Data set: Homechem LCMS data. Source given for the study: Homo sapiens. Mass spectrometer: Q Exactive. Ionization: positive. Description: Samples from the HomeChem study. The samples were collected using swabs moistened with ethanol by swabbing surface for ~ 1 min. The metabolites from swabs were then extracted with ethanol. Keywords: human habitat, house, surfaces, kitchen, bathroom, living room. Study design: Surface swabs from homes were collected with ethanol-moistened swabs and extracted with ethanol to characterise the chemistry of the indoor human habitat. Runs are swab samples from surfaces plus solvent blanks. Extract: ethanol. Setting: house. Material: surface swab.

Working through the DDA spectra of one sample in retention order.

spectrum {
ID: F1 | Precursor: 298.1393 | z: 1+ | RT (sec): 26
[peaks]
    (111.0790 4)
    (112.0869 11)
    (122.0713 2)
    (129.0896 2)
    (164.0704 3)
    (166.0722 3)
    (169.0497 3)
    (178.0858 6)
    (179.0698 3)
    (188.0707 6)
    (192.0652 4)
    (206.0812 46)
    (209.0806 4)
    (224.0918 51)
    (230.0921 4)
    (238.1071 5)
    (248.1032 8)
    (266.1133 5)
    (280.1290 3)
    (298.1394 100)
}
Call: Tentative composition C13H20N3O5+. Estimated probability 0.53.
Peak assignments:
  112.0869 C5H10N3+
  122.0713 C6H8N3+
  164.0704 C9H10NO2+
  169.0497 C8H9O4+
  178.0858 C10H12NO2+
  179.0698 C10H11O3+
  188.0707 C11H10NO2+
  192.0652 C10H10NO3+
  206.0812 C11H12NO3+
  209.0806 C11H13O4+
  224.0918 C11H14NO4+
  230.0921 C12H12N3O2+
  238.1071 C12H16NO4+
  248.1032 C12H14N3O3+
  266.1133 C12H16N3O4+
  280.1290 C13H18N3O4+
  298.1394 C13H20N3O5+ precursor

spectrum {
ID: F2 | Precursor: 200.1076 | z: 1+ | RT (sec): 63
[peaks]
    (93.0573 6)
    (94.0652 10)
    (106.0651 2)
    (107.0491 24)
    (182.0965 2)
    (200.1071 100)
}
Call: Ion C13H14NO+, likely [M+H]+ of C13H13NO; structure open. Estimated probability 0.99.
Peak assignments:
  93.0573 C6H7N+•
  94.0652 C6H8N+
  106.0651 C7H8N+
  107.0491 C7H7O+
  182.0965 C13H12N+
  200.1071 C13H14NO+ precursor

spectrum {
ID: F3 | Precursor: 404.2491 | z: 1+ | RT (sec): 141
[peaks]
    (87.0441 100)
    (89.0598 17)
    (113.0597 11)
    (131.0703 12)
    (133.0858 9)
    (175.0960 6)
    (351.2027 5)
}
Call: Ion formula C16H38NO10+; adduct and structure open. Another ion of the same compound would help confirm this. Estimated probability 0.95.
Peak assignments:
  87.0441 C4H7O2+
  89.0598 C4H9O2+
  113.0597 C6H9O2+
  131.0703 C6H11O3+
  133.0858 C6H13O3+
  175.0960 C8H15O4+

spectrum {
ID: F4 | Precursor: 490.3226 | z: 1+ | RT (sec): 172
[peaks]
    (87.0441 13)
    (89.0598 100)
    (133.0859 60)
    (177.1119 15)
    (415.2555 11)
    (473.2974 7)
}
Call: Ion C21H48NO11+, likely [M+NH4]+ of C21H44O11; structure open. Likely class: Organooxygen compounds. Estimated probability 0.98.
Peak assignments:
  87.0441 C4H7O2+
  89.0598 C4H9O2+
  133.0859 C6H13O3+
  177.1119 C8H17O4+
Chance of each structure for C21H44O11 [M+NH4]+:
  COCCOCCOCCOCCOCCOCCOCCOCCOCCOCCO, p=0.30
  OCCOCCOCCOCCOCCCOCCOCCOCCOCCOCCO (in silico), p=0.03
  CC(O)COCCOCCOCCOCCOCCOCCOCCOCCOCCO, p=0.03
  other, p=0.64

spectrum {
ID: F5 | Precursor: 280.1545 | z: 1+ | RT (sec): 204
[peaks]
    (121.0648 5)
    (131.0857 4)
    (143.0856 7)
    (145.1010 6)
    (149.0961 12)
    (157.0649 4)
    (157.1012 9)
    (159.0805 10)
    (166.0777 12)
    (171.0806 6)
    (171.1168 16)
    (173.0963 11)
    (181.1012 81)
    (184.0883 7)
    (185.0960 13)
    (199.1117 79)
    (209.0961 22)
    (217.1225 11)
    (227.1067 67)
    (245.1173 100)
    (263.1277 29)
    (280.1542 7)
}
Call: Ion C15H22NO4+, likely [M+NH4]+ of C15H18O4; structure open. Estimated probability 0.99.
Peak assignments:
  121.0648 C8H9O+
  131.0857 C10H11+
  143.0856 C11H11+
  145.1010 C11H13+
  149.0961 C10H13O+
  157.1012 C12H13+
  159.0805 C11H11O+
  166.0777 C13H10+•
  171.0806 C12H11O+
  171.1168 C13H15+
  173.0963 C12H13O+
  181.1012 C14H13+
  185.0960 C13H13O+
  199.1117 C14H15O+
  209.0961 C15H13O+
  217.1225 C14H17O2+
  227.1067 C15H15O2+
  245.1173 C15H17O3+
  263.1277 C15H19O4+
  280.1542 C15H22NO4+ precursor
Chance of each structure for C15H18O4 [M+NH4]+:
  Helenalin, C=C1C(=O)OC2CC(C)C3C=CC(=O)C3(C)C(O)C12, p=0.24
  Parthenin, C=C1C(=O)OC2C1CCC(C)C1(O)C=CC(=O)C21C, p=0.05
  other, p=0.71

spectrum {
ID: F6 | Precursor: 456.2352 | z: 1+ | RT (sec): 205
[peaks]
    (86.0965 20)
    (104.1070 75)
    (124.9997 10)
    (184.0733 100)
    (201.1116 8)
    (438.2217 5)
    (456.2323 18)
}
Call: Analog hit: LPC 10:0 | [M+H]+ | delta +43.9898 | +CO2. (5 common, 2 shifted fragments) Formula C19H38NO9P, [M+H]+. Suggests a carboxyl group added. The link is tentative.
Peak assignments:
  86.0965 C5H12N+
  104.1070 C5H14NO+
  124.9997 C2H6O4P+
  184.0733 C5H15NO4P+
  456.2323 C19H39NO9P+ precursor

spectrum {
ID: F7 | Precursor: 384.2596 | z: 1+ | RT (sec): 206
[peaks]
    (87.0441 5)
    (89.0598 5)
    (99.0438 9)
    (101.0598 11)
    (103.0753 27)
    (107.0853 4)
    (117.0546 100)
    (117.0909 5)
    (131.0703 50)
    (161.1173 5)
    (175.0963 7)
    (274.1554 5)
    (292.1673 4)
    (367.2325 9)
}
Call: Ion C17H38NO8+, likely [M+NH4]+ of C17H34O8; structure open. Likely class: Carboxylic acids and derivatives. Estimated probability 0.96.
Peak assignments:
  87.0441 C4H7O2+
  89.0598 C4H9O2+
  99.0438 C5H7O2+
  101.0598 C5H9O2+
  103.0753 C5H11O2+
  107.0853 C8H11+
  117.0546 C5H9O3+
  117.0909 C6H13O2+
  131.0703 C6H11O3+
  161.1173 C8H17O3+
  175.0963 C8H15O4+
  367.2325 C17H35O8+

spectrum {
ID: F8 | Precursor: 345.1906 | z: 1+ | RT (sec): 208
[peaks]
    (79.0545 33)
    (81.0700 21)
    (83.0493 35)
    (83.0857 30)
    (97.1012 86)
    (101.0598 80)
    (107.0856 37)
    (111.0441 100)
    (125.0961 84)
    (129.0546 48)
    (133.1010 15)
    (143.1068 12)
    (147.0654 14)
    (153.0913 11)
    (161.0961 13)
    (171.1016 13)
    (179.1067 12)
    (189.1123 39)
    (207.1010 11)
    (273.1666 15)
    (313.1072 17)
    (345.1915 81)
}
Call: Ion formula C17H29O7+; adduct and structure open. Estimated probability 0.94.
Peak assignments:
  79.0545 C6H7+
  81.0700 C6H9+
  83.0493 C5H7O+
  83.0857 C6H11+
  97.1012 C7H13+
  101.0598 C5H9O2+
  107.0856 C8H11+
  111.0441 C6H7O2+
  129.0546 C6H9O3+
  133.1010 C10H13+
  143.1068 C8H15O2+
  147.0654 C6H11O4+
  153.0913 C9H13O2+
  161.0961 C11H13O+
  171.1016 C9H15O3+
  179.1067 C11H15O2+
  189.1123 C9H17O4+
  345.1915 C17H29O7+ precursor

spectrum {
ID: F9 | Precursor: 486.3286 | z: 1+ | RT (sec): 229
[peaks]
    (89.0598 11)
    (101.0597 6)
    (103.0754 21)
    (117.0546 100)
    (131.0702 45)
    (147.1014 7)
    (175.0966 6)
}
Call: Ion C22H48NO10+, likely [M+NH4]+ of C22H44O10; structure open. Estimated probability 0.98.
Peak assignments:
  89.0598 C4H9O2+
  101.0597 C5H9O2+
  103.0754 C5H11O2+
  117.0546 C5H9O3+
  131.0702 C6H11O3+
  147.1014 C7H15O3+
  175.0966 C8H15O4+
Chance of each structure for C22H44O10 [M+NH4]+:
  COCCOCCOCCOCCOCCOCCOCCOCCC(=O)OC(C)(C)C, p=0.16
  CCCCOCCOCCOCCOCCOCCOCCOCCOCCC(=O)OC, p=0.11
  CCOC(=O)CCOCCOCCOCCOCCOCCOCCOCCOC(C)C, p=0.05
  other, p=0.68

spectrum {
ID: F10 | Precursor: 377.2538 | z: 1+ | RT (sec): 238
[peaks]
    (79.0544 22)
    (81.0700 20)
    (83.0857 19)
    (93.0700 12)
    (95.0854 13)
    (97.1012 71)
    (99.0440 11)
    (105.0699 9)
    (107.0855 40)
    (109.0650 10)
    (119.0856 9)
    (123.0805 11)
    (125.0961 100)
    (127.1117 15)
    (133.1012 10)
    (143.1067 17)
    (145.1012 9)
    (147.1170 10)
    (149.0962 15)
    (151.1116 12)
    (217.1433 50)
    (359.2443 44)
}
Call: Best formula C19H36O7 as [M+H]+; not identified further.
Peak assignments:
  79.0544 C6H7+
  81.0700 C6H9+
  83.0857 C6H11+
  93.0700 C7H9+
  95.0854 C7H11+
  97.1012 C7H13+
  99.0440 C5H7O2+
  105.0699 C8H9+
  107.0855 C8H11+
  109.0650 C7H9O+
  119.0856 C9H11+
  123.0805 C8H11O+
  127.1117 C8H15O+
  133.1012 C10H13+
  143.1067 C8H15O2+
  145.1012 C11H13+
  147.1170 C11H15+
  149.0962 C10H13O+
  151.1116 C10H15O+
  217.1433 C11H21O4+

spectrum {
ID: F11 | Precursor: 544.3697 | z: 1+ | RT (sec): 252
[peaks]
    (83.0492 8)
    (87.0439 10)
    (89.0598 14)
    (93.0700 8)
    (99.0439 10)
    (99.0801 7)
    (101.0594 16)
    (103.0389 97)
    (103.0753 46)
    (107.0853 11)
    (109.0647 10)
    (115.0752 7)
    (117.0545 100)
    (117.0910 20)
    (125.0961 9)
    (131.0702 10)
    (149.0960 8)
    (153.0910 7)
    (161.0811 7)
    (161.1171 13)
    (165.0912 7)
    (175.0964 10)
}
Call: Ion C25H54NO11+, likely [M+NH4]+ of C25H50O11; structure open. Likely class: Carboxylic acids and derivatives. Estimated probability 0.95.
Peak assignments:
  83.0492 C5H7O+
  87.0439 C4H7O2+
  89.0598 C4H9O2+
  93.0700 C7H9+
  99.0439 C5H7O2+
  99.0801 C6H11O+
  101.0594 C5H9O2+
  103.0389 C4H7O3+
  103.0753 C5H11O2+
  107.0853 C8H11+
  109.0647 C7H9O+
  115.0752 C6H11O2+
  117.0545 C5H9O3+
  117.0910 C6H13O2+
  131.0702 C6H11O3+
  149.0960 C10H13O+
  153.0910 C9H13O2+
  161.0811 C7H13O4+
  161.1171 C8H17O3+
  165.0912 C10H13O2+
  175.0964 C8H15O4+

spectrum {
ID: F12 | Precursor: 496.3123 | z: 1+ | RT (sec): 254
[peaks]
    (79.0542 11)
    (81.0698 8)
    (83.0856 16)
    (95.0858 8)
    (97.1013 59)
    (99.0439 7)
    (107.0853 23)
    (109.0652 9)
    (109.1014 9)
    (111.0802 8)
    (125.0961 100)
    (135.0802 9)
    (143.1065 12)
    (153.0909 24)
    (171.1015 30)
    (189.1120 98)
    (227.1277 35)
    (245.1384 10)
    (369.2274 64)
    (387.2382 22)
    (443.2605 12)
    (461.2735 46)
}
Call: Ion C23H46NO10+, likely [M+NH4]+ of C23H42O10; structure open. Estimated probability 0.93.
Peak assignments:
  79.0542 C6H7+
  81.0698 C6H9+
  83.0856 C6H11+
  95.0858 C7H11+
  97.1013 C7H13+
  99.0439 C5H7O2+
  107.0853 C8H11+
  109.0652 C7H9O+
  109.1014 C8H13+
  111.0802 C7H11O+
  143.1065 C8H15O2+
  153.0909 C9H13O2+
  171.1015 C9H15O3+
  189.1120 C9H17O4+
  227.1277 C12H19O4+
  245.1384 C12H21O5+
  369.2274 C20H33O6+
  387.2382 C20H35O7+
  461.2735 C23H41O9+

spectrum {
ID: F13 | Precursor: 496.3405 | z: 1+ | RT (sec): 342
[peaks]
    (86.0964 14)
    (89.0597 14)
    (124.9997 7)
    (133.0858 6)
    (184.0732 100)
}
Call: Ion formula C24H51NO7P+; adduct and structure open. Likely class: Glycerophospholipids. Estimated probability 1.00.
Peak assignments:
  86.0964 C5H12N+
  124.9997 C2H6O4P+
  184.0732 C5H15NO4P+

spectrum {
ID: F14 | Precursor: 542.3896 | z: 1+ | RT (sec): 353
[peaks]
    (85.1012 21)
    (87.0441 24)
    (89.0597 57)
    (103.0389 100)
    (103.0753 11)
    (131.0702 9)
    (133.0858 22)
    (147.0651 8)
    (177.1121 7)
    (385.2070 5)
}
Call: Ion C26H56NO10+, likely [M+NH4]+ of C26H52O10; structure open. Estimated probability 0.95.
Peak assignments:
  85.1012 C6H13+
  87.0441 C4H7O2+
  89.0597 C4H9O2+
  103.0389 C4H7O3+
  103.0753 C5H11O2+
  131.0702 C6H11O3+
  133.0858 C6H13O3+
  147.0651 C6H11O4+
  177.1121 C8H17O4+
  385.2070 C16H33O10+

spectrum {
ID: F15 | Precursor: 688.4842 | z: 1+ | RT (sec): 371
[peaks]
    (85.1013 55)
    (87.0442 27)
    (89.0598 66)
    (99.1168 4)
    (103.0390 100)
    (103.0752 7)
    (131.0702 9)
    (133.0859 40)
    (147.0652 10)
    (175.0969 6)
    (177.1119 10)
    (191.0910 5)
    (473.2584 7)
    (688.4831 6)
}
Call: Ion C33H70NO13+, likely [M+NH4]+ of C33H66O13; structure open. Estimated probability 0.98.
Peak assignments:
  85.1013 C6H13+
  87.0442 C4H7O2+
  89.0598 C4H9O2+
  99.1168 C7H15+
  103.0390 C4H7O3+
  103.0752 C5H11O2+
  131.0702 C6H11O3+
  133.0859 C6H13O3+
  147.0652 C6H11O4+
  175.0969 C8H15O4+
  177.1119 C8H17O4+
  191.0910 C8H15O5+
  473.2584 C20H41O12+
  688.4831 C33H70NO13+ precursor
Chance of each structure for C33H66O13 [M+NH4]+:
  CCCCCCCCCCOCCOCCOCCOCCOCCOCCOCCOCCOCCOCCOCC(=O)OC, p=0.08
  CCCCCCCOCCOCCOCCOCCOCCOCCOCCOCCOCCOCCOCC(=O)OC(C)(C)C, p=0.05
  other, p=0.87

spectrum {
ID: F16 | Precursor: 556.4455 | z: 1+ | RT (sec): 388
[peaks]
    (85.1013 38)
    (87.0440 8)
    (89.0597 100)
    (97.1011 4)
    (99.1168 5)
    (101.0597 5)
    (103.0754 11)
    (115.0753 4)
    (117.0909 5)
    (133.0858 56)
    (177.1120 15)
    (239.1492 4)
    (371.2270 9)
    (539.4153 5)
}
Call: Level 4: C32H59N3O3 | [M+Na]+.
Peak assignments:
  85.1013 C6H13+
  87.0440 C4H7O2+
  97.1011 C7H13+
  99.1168 C7H15+
  101.0597 C5H9O2+
  103.0754 C5H11O2+
  115.0753 C6H11O2+
  117.0909 C6H13O2+

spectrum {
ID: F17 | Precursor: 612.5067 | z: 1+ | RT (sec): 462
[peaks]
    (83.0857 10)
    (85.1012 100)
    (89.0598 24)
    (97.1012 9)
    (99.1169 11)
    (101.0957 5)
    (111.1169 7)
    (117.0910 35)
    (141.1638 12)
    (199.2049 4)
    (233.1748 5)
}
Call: Ion C32H70NO9+, likely [M+NH4]+ of C32H66O9; structure open. Likely class: Organooxygen compounds. Estimated probability 0.90.
Peak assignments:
  83.0857 C6H11+
  85.1012 C6H13+
  97.1012 C7H13+
  99.1169 C7H15+
  101.0957 C6H13O+
  111.1169 C8H15+
  117.0910 C6H13O2+
  141.1638 C10H21+
  199.2049 C13H27O+
  233.1748 C12H25O4+
Chance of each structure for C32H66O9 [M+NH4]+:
  CCCCCCCCCCOCC(C)OCC(C)OCC(C)OCC(C)OCC(C)OCC(C)OCCOCCO (in silico), p=0.20
  other, p=0.80
